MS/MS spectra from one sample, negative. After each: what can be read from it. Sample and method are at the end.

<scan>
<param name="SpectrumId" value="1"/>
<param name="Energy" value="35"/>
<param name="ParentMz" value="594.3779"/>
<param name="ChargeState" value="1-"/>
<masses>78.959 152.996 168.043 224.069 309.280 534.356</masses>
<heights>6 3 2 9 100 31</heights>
<ann>"O3P-" "" "" "C7H15NO5P-" "C20H37O2-" "C27H53NO7P- loss of C2H4O2"</ann>
</scan>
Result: lysophosphatidylcholine; LPC 20:1; C28H56NO7P; [M+HCOO]-. Retention 10.4 min.

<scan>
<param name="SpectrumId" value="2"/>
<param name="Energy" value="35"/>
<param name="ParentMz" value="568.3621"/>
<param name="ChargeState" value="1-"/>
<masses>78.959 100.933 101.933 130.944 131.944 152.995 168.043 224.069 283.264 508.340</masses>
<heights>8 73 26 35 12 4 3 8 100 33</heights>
<ann>"O3P-" "" "" "" "" "" "" "C7H15NO5P-" "C18H35O2-" "C25H51NO7P- loss of C2H4O2"</ann>
</scan>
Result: [M+HCOO]- of LPC 18:0, C26H54NO7P (rule-based lipid annotation). Retention 10.4 min.

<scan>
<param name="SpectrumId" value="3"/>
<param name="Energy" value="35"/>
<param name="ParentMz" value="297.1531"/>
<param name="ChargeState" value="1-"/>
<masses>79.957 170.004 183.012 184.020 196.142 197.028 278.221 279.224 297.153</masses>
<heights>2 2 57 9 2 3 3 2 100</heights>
<ann>"" "" "C8H7O3S- loss of C8H18" "C8H8O3S-•" "" "C9H9O3S- loss of C7H16" "" "" "C16H25O3S- precursor"</ann>
</scan>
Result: Ion C16H25O3S-, likely [M-H]- of C16H26O3S; structure open. Likely class: Benzene and substituted derivatives. Retention 10.4 min.
Ranked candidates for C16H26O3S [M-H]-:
  4-decan-3-ylbenzenesulfonic acid, CCCCCCCC(CC)c1ccc(S(=O)(=O)O)cc1, p=0.19
  4-decan-2-ylbenzenesulfonic acid, CCCCCCCCC(C)c1ccc(S(=O)(=O)O)cc1, p=0.07
  4-decylbenzenesulfonic acid, CCCCCCCCCCc1ccc(S(=O)(=O)O)cc1, p=0.05
  4-decan-5-ylbenzenesulfonic acid, CCCCCC(CCCC)c1ccc(S(=O)(=O)O)cc1, p=0.04
  C10-LAS, CCCCCCC(CCC)c1ccc(S(=O)(=O)O)cc1, p=0.04
  none of these, p=0.61

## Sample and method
Organism or sample type: Homo sapiens
Acquired on: Thermo Fusion Tribrid Orbitrap
Sample metadata: material: colon biopsy; treatment: after FMT-AID; clinical group: ulcerative colitis; chromatography: Reversed phase; ACQUITY UPLC CSH C18 (100 x 1 mm, 1.7 um); sample source: Biopsy
Data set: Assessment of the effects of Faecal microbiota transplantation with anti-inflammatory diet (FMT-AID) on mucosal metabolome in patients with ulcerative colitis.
